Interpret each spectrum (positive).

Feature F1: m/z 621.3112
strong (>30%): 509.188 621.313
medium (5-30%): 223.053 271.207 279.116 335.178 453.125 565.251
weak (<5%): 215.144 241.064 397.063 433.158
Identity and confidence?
Likely formula C33H50O7P2 ([M+H]+, ion C33H51O7P2+). Class: Benzene and substituted derivatives. (p = 0.94). Observed at 4.8 min.
Peaks:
  621.313: C33H51O7P2+ (precursor)
  565.251: C29H43O7P2+ (C4H8 lost)
  509.188: C25H35O7P2+
  453.125: C21H27O7P2+
  433.158: C19H31O7P2+
  397.063: C17H19O7P2+
  279.116: C15H20O3P+
  271.207: C19H27O+
  223.053: C11H12O3P+
  215.144: C15H19O+
Structure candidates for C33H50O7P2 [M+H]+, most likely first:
  CC(C)(C)c1ccc(OP2OCC3(CO2)COP(=O)(Oc2ccc(C(C)(C)C)cc2C(C)(C)C)OC3)c(C(C)(C)C)c1 (0.30)
  CC(C)(C)c1ccc(OP2(=O)OCC3(CO2)COP(=O)(c2ccc(C(C)(C)C)cc2C(C)(C)C)OC3)c(C(C)(C)C)c1 (in silico) (0.04)
  other (0.66)

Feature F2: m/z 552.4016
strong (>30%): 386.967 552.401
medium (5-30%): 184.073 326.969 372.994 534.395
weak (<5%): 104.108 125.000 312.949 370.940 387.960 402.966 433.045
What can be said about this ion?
[M+H]+ of LPC 20:0, C28H58NO7P (rule-based lipid annotation). Observed at 3.2 min.
Peaks:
  552.401: C28H59NO7P+ (precursor)
  534.395: C28H57NO6P+ (H2O lost)
  184.073: C5H15NO4P+
  104.108: C5H14NO+

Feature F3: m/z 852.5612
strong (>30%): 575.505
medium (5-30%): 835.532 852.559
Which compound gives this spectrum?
Likely formula C43H79O13P ([M+NH4]+, ion C43H83NO13P+). Class: Glycerophospholipids. (p = 0.97). Observed at 5.1 min.
Peaks:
  852.559: C43H83NO13P+ (precursor)
  835.532: C43H80O13P+ (NH3 lost)
  575.505: C37H67O4+

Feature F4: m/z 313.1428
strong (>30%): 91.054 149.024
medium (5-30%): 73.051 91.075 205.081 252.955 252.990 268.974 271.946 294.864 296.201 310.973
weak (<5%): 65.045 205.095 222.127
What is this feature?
Benzyl butyl phthalate, CCCCOC(=O)c1ccccc1C(=O)OCc1ccccc1 or a close isomer (C19H20O4, [M+H]+). Class: Benzene and substituted derivatives. (p = 0.95). Observed at 4.4 min.
Peaks:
  149.024: C8H5O3+
  91.075: C4H11O2+
  91.054: C7H7+
Structure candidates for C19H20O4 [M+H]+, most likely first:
  Benzyl butyl phthalate, CCCCOC(=O)c1ccccc1C(=O)OCc1ccccc1 (0.45)
  other (0.55)

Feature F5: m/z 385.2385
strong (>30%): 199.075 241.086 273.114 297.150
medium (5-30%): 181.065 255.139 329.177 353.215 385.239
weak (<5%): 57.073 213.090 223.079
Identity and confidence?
The ion is C24H33O4+. Class: Benzene and substituted derivatives. (p = 1.00). Observed at 4.6 min.
Peaks:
  385.239: C24H33O4+ (precursor)
  353.215: C23H29O3+ (CH4O lost)
  329.177: C20H25O4+ (C4H8 lost)
  297.150: C19H21O3+ (C5H12O lost)
  273.114: C16H17O4+
  255.139: C17H19O2+
  241.086: C15H13O3+
  199.075: C13H11O2+
  181.065: C13H9O+

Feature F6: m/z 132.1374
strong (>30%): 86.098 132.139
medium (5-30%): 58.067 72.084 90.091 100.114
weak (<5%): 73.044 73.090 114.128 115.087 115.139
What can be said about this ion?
Likely formula C7H17NO ([M+H]+, ion C7H18NO+). Class: Organonitrogen compounds. (p = 0.92). Observed at 3.4 min.
Peaks:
  132.139: C7H18NO+ (precursor)
  114.128: C7H16N+ (H2O lost)
  100.114: C6H14N+ (CH4O lost)
  90.091: C4H12NO+ (C3H6 lost)
  86.098: C5H12N+ (C2H6O lost)

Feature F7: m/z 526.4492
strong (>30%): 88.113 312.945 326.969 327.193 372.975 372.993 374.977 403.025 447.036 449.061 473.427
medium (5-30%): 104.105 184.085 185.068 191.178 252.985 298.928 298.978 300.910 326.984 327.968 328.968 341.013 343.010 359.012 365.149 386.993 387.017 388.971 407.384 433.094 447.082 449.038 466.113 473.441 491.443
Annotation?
Not annotated. Observed at 4.0 min.

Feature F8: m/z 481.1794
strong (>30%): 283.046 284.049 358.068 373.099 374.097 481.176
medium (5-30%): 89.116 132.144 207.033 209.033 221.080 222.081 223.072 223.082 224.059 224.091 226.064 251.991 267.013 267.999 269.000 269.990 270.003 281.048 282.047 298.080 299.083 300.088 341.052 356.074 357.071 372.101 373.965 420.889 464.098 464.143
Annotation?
Unknown. Observed at 4.5 min.

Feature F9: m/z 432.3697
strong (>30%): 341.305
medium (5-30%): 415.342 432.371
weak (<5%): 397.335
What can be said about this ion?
Likely formula C24H46O5 ([M+NH4]+, ion C24H50NO5+). (p = 0.99). Observed at 4.3 min.
Peaks:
  432.371: C24H50NO5+ (precursor)
  415.342: C24H47O5+ (NH3 lost)
  341.305: C21H41O3+ (C3H9NO2 lost)

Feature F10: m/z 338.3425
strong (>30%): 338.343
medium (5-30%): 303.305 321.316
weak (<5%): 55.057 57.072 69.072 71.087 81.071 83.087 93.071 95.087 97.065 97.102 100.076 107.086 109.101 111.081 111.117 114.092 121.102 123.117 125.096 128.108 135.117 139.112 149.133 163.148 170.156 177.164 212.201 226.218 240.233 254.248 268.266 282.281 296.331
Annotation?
Lipid FA 22:1 amide (C22H43NO, [M+H]+), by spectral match. The chain is known only by its carbons and double bonds. Belongs to fatty acid amide. Observed at 4.5 min.
Peaks:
  338.343: C22H44NO+ (precursor)
  321.316: C22H41O+ (NH3 lost)
  303.305: C22H39+ (H2O + NH3 lost)
  254.248: C16H32NO+ (C6H12 lost)
  240.233: C15H30NO+ (C7H14 lost)
  226.218: C14H28NO+
  212.201: C13H26NO+
  177.164: C13H21+
  163.148: C12H19+
  149.133: C11H17+
  139.112: C9H15O+
  135.117: C10H15+
  128.108: C7H14NO+
  125.096: C8H13O+
  123.117: C9H15+
  121.102: C9H13+
  114.092: C6H12NO+
  111.117: C8H15+
  111.081: C7H11O+
  109.101: C8H13+
  107.086: C8H11+
  100.076: C5H10NO+
  97.102: C7H13+
  97.065: C6H9O+
  95.087: C7H11+
  93.071: C7H9+
  83.087: C6H11+
  81.071: C6H9+

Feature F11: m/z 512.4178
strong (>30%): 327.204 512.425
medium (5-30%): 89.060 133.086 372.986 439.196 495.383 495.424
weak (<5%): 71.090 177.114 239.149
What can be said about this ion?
No annotation. Observed at 4.4 min.

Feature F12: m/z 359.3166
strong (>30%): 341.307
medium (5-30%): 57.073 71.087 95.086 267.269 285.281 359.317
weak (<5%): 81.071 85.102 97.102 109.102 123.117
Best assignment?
C21H42O4, [M+H]+: MG 18:0 or an isomer (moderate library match). Class: monoacylglycerol. Observed at 3.7 min.
Peaks:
  359.317: C21H43O4+ (precursor)
  341.307: C21H41O3+ (H2O lost)
  285.281: C18H37O2+ (C3H6O2 lost)
  267.269: C18H35O+ (C3H8O3 lost)
  123.117: C9H15+
  109.102: C8H13+
  97.102: C7H13+
  95.086: C7H11+
  85.102: C6H13+
  81.071: C6H9+

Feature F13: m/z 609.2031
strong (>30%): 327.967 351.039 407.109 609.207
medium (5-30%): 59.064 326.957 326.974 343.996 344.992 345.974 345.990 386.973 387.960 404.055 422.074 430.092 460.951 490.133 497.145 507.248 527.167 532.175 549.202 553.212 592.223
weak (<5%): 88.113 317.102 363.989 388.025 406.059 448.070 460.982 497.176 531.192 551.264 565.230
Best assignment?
Unassigned. Observed at 3.3 min.

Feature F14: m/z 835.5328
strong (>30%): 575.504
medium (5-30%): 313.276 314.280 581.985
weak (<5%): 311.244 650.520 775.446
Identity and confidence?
Likely formula C43H79O13P ([M+H]+, ion C43H80O13P+). Class: Glycerophospholipids. (p = 1.00). Observed at 5.2 min.
Peaks:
  575.504: C37H67O4+
  313.276: C19H37O3+

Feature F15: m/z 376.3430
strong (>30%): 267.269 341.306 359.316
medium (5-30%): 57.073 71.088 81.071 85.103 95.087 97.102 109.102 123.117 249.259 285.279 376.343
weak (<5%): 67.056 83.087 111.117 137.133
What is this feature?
Likely formula C21H42O4 ([M+NH4]+, ion C21H46NO4+). Class: Glycerolipids. (p = 0.99). Observed at 3.7 min.
Peaks:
  376.343: C21H46NO4+ (precursor)
  359.316: C21H43O4+ (NH3 lost)
  341.306: C21H41O3+ (H2O + NH3 lost)
  285.279: C18H37O2+ (C3H9NO2 lost)
  267.269: C18H35O+
  249.259: C18H33+
  137.133: C10H17+
  123.117: C9H15+
  109.102: C8H13+
  97.102: C7H13+
  95.087: C7H11+
  85.103: C6H13+

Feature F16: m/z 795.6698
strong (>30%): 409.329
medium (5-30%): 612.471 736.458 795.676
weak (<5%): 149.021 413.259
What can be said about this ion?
Likely formula C23H46O4 ([2M+Na]+, ion C46H92NaO8+). This ion alone may not settle the call. (p = 0.91). Observed at 4.6 min.
Peaks:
  795.676: C46H92NaO8+ (precursor)
  409.329: C23H46NaO4+

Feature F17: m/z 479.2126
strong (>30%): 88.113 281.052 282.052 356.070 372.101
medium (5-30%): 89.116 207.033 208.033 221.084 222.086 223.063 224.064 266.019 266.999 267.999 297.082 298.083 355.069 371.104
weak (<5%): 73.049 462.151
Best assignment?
Unassigned. Observed at 4.5 min.

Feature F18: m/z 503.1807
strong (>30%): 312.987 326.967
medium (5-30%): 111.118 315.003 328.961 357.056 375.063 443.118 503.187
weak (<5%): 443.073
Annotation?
No confident match or formula. Observed at 3.4 min.

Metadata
Run type: pooled QC
Project: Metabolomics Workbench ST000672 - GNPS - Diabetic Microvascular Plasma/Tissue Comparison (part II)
